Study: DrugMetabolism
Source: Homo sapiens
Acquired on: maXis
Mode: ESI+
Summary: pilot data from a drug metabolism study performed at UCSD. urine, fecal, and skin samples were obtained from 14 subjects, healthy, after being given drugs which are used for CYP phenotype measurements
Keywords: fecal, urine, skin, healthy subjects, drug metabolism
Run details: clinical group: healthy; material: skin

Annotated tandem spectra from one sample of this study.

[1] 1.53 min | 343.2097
184.102(104) | 183.097(1000) "C8H16NaO3+ (loss of C8H16O3)" | 163.072(118)
Assignment: The ion is C16H32NaO6+.

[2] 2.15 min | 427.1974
266.146(111) | 265.143(1000) "C15H21O4+ (loss of C6H10O5)" | 247.132(180) "C15H19O3+ (loss of C6H12O6)" | 235.138(54) | 229.122(38) | 217.122(67) "C14H17O2+" | 203.104(117) "C13H15O2+" | 193.082(37) | 165.092(30) | 121.061(31)
Assignment: Likely formula C21H30O9 ([M+H]+, ion C21H31O9+).

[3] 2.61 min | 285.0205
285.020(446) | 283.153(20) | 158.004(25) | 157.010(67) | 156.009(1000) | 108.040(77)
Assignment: Sulfachloropyridazine, Nc1ccc(S(=O)(=O)Nc2ccc(Cl)nn2)cc1; C10H9ClN4O2S, [M+H]+. No standard was run. Class: Benzene and substituted derivatives.
Ranked candidates for C10H9ClN4O2S [M+H]+: Sulfachloropyridazine, Nc1ccc(S(=O)(=O)Nc2ccc(Cl)nn2)cc1: 0.90 | Sulfaclozine, Nc1ccc(S(=O)(=O)Nc2cncc(Cl)n2)cc1: 0.04 | none of these: 0.06

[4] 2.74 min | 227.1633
227.164(300) "C13H23O3+ precursor" | 210.156(102) | 209.153(1000) "C13H21O2+ (loss of H2O)" | 191.143(249) "C13H19O+ (loss of 2 H2O)" | 167.143(80) "C11H19O+ (loss of C2H4O2)" | 151.109(286) | 127.109(393) | 125.093(95) | 123.078(73) | 109.097(241)
Assignment: Likely formula C13H22O3 ([M+H]+, ion C13H23O3+).

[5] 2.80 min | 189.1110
189.111(1000) "C9H17O4+ precursor" | 172.107(37) | 171.100(376) "C9H15O3+ (loss of H2O)" | 153.088(16) | 143.105(35) "C8H15O2+ (loss of CH2O2)" | 135.077(40) | 125.092(390) | 107.080(28) | 97.097(109) | 83.080(49)
Assignment: [M+H]+ of Azelaic acid (C9H16O4); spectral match. O=C(O)CCCCCCCC(=O)O In shorthand, FA 9:1;O2.

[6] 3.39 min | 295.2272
295.226(785) "C18H31O3+ precursor" | 278.218(247) | 277.215(1000) "C18H29O2+ (loss of H2O)" | 195.125(120) | 189.110(232) | 151.111(129) "C10H15O+ (loss of C8H16O2)" | 149.133(127) "C11H17+ (loss of C7H14O3)" | 109.102(144) "C8H13+ (loss of C10H18O3)" | 99.077(219) | 95.081(142)
Assignment: The ion is C18H31O3+.

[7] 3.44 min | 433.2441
416.236(193) | 415.231(561) "C21H35O8+ (loss of H2O)" | 397.222(253) "C21H33O7+ (loss of 2 H2O)" | 297.124(61) | 245.137(1000) "C12H21O5+ (loss of C9H16O4)" | 228.136(79) | 227.128(614) "C12H19O4+" | 189.108(238) | 171.101(81) "C9H15O3+" | 125.092(74)
Assignment: Ion formula probably C21H37O9+.

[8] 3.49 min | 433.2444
431.246(121) | 416.239(140) | 415.234(864) "C21H35O8+ (loss of H2O)" | 397.222(295) "C21H33O7+ (loss of 2 H2O)" | 245.139(480) "C12H21O5+ (loss of C9H16O4)" | 235.130(77) "C14H19O3+ (loss of C7H18O6)" | 228.125(84) | 227.128(1000) "C12H19O4+" | 189.110(188) "C9H17O4+" | 125.092(79)
Assignment: Ion formula probably C21H37O9+.

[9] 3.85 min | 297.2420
280.231(232) | 279.233(1000) "C18H31O2+ (loss of H2O)" | 262.226(160) | 261.219(442) "C18H29O+ (loss of 2 H2O)" | 233.224(287) "C17H29+ (loss of CH2O2 + H2O)" | 135.110(134) | 127.110(411) "C8H15O+ (loss of C10H18O2)" | 121.096(202) | 95.083(174) | 83.082(165)
Assignment: The ion is C18H33O3+.

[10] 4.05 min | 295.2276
295.227(673) "C18H31O3+ precursor" | 279.229(273) | 278.221(230) | 277.215(1000) "C18H29O2+ (loss of H2O)" | 259.206(134) "C18H27O+ (loss of 2 H2O)" | 249.222(129) "C17H29O+ (loss of CH2O2)" | 189.116(223) | 153.091(121) "C9H13O2+ (loss of C9H18O)" | 125.093(350) | 99.076(146)
Assignment: The ion is C18H31O3+.

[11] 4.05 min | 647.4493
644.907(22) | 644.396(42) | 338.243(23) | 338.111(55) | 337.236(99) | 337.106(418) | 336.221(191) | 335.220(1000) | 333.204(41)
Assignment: The ion is C36H64NaO8+.

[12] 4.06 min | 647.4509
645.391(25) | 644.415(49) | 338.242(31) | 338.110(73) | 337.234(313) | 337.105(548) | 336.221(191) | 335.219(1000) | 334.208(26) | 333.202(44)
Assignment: The ion is C36H64NaO8+.

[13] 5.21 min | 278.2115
278.212(1000) "C17H28NO2+ precursor" | 167.090(16) | 166.084(220) "C9H12NO2+ from *OC(=O)c1ccc(N(C)C)cc1" | 152.061(7) | 151.060(72) | 150.052(5) | 134.057(7)
Assignment: 2-Ethylhexyl 4-(dimethylamino)benzoate, CCCCC(CC)COC(=O)c1ccc(N(C)C)cc1; C17H27NO2, [M+H]+. No standard was run.
Ranked candidates for C17H27NO2 [M+H]+: 2-Ethylhexyl 4-(dimethylamino)benzoate, CCCCC(CC)COC(=O)c1ccc(N(C)C)cc1: 0.96 | none of these: 0.04

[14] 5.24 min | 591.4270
591.424(64) "C35H59O7+ precursor" | 589.432(68) | 430.380(23) | 429.373(67) "C29H49O2+ (loss of C6H10O5)" | 413.369(64) | 412.365(329) | 411.362(1000) "C29H47O+ (loss of C6H12O6)" | 393.353(45) "C29H45+ (loss of C6H14O7)"
Assignment: Likely formula C35H58O7 ([M+H]+, ion C35H59O7+).
Ranked candidates for C35H58O7 [M+H]+: CCC(CCC(C)C1CCC2C3C(=O)C=C4CC(OC5OC(CO)C(O)C(O)C5O)CCC4(C)C3CCC12C)C(C)C: 0.47 | none of these: 0.53

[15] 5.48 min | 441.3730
441.372(924) "C30H49O2+ precursor" | 424.362(176) | 423.360(1000) "C30H47O+ (loss of H2O)" | 406.357(222) | 405.350(583) "C30H45+ (loss of 2 H2O)" | 313.254(212) "C22H33O+ (loss of C8H16O)" | 231.212(204) "C17H27+" | 217.194(212) "C16H25+" | 205.192(186) | 191.179(203) "C14H23+"
Assignment: Likely formula C30H48O2 ([M+H]+, ion C30H49O2+).

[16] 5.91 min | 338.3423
338.342(1000) "C22H44NO+ precursor" | 322.316(55) | 321.314(171) "C22H41O+ (loss of NH3)" | 303.305(73) "C22H39+ (loss of H2O + NH3)" | 254.246(34) "C16H32NO+ (loss of C6H12)" | 149.130(33) | 142.121(27) "C8H16NO+ (loss of C14H28)" | 128.104(24) | 97.095(39) | 83.080(28)
Assignment: Lipid FA 22:1 amide (C22H43NO, [M+H]+); chains and positions are not fixed.

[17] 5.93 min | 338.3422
338.342(1000) "C22H44NO+ precursor" | 322.319(44) | 321.315(177) "C22H41O+ (loss of NH3)" | 303.304(75) "C22H39+ (loss of H2O + NH3)" | 149.130(30) | 135.114(33) | 128.103(23) | 114.088(28) | 109.097(23) | 97.097(22)
Assignment: Lipid FA 22:1 amide (C22H43NO, [M+H]+); chains and positions are not fixed.

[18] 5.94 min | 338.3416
338.342(1000) "C22H44NO+ precursor" | 322.316(41) | 321.317(199) "C22H41O+ (loss of NH3)" | 303.305(82) "C22H39+ (loss of H2O + NH3)" | 226.216(47) "C14H28NO+ (loss of C8H16)" | 198.181(28) | 149.132(26) "C11H17+ (loss of C11H27NO)" | 128.101(29) | 114.087(39) | 111.113(40)
Assignment: Lipid FA 22:1 amide (C22H43NO, [M+H]+); chains and positions are not fixed.

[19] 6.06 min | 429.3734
429.374(1000) | 413.371(35) | 412.365(51) | 411.361(239) "C29H47O+ (loss of H2O)" | 393.349(52) "C29H45+ (loss of 2 H2O)" | 271.209(42) | 243.175(33) "C17H23O+ (loss of C12H26O)" | 213.161(36) "C16H21+" | 175.114(39) | 157.099(37) "C12H13+"
Assignment: The ion is C29H49O2+.

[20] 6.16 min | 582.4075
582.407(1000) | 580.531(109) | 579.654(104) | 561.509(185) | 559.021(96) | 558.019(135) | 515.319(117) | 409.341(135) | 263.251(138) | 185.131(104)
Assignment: Unknown.

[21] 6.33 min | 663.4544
663.454(1000) "C42H64O4P+ precursor" | 608.397(256) | 607.392(520) "C38H56O4P+ (loss of C4H8)" | 551.330(532) "C34H48O4P+ (loss of C8H16)" | 496.272(165) | 495.267(518) "C30H40O4P+ (loss of C12H24)" | 439.201(195) "C26H32O4P+" | 233.174(170) | 175.132(250) | 117.087(224)
Assignment: Tentative: Tris(2,4-di-tert-butylphenyl)phosphate (C42H63O4P, [M+H]+), CC(C)(C)c1ccc(OP(=O)(Oc2ccc(C(C)(C)C)cc2C(C)(C)C)Oc2ccc(C(C)(C)C)cc2C(C)(C)C)c(C(C)(C)C)c1, or a close isomer.

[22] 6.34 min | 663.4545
663.452(1000) | 608.395(288) | 607.392(607) "C38H56O4P+ (loss of C4H8)" | 551.328(459) "C34H48O4P+ (loss of C8H16)" | 496.268(133) | 495.267(399) "C30H40O4P+ (loss of C12H24)" | 233.177(111) | 175.131(204) | 117.086(164) | 108.082(120)
Assignment: Level 3: C42H63O4P | [M+H]+ | Tris(2,4-di-tert-butylphenyl)phosphate or isomer | CC(C)(C)c1ccc(OP(=O)(Oc2ccc(C(C)(C)C)cc2C(C)(C)C)Oc2ccc(C(C)(C)C)cc2C(C)(C)C)c(C(C)(C)C)c1

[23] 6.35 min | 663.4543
663.454(1000) "C42H64O4P+ precursor" | 608.396(215) | 607.390(431) "C38H56O4P+ (loss of C4H8)" | 552.330(161) | 551.330(332) "C34H48O4P+ (loss of C8H16)" | 496.271(108) | 495.265(298) "C30H40O4P+ (loss of C12H24)" | 439.203(85) "C26H32O4P+" | 175.132(96) | 117.088(103)
Assignment: [M+H]+ of Tris(2,4-di-tert-butylphenyl)phosphate (C42H63O4P); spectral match. C(C)(C)(C)c1cc(C(C)(C)C)ccc1OP(=O)(Oc1ccc(C(C)(C)C)cc1C(C)(C)C)Oc1ccc(C(C)(C)C)cc1C(C)(C)C

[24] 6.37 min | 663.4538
663.454(1000) "C42H64O4P+ precursor" | 608.393(218) | 607.390(510) "C38H56O4P+ (loss of C4H8)" | 552.332(158) | 551.328(387) "C34H48O4P+ (loss of C8H16)" | 496.270(158) | 495.267(346) "C30H40O4P+ (loss of C12H24)" | 439.205(118) "C26H32O4P+" | 117.087(131) | 108.082(75)
Assignment: Level 2: Tris(2,4-di-tert-butylphenyl)phosphate | C42H63O4P | [M+H]+ | CC(C)(C)c1ccc(OP(=O)(Oc2ccc(C(C)(C)C)cc2C(C)(C)C)Oc2ccc(C(C)(C)C)cc2C(C)(C)C)c(C(C)(C)C)c1
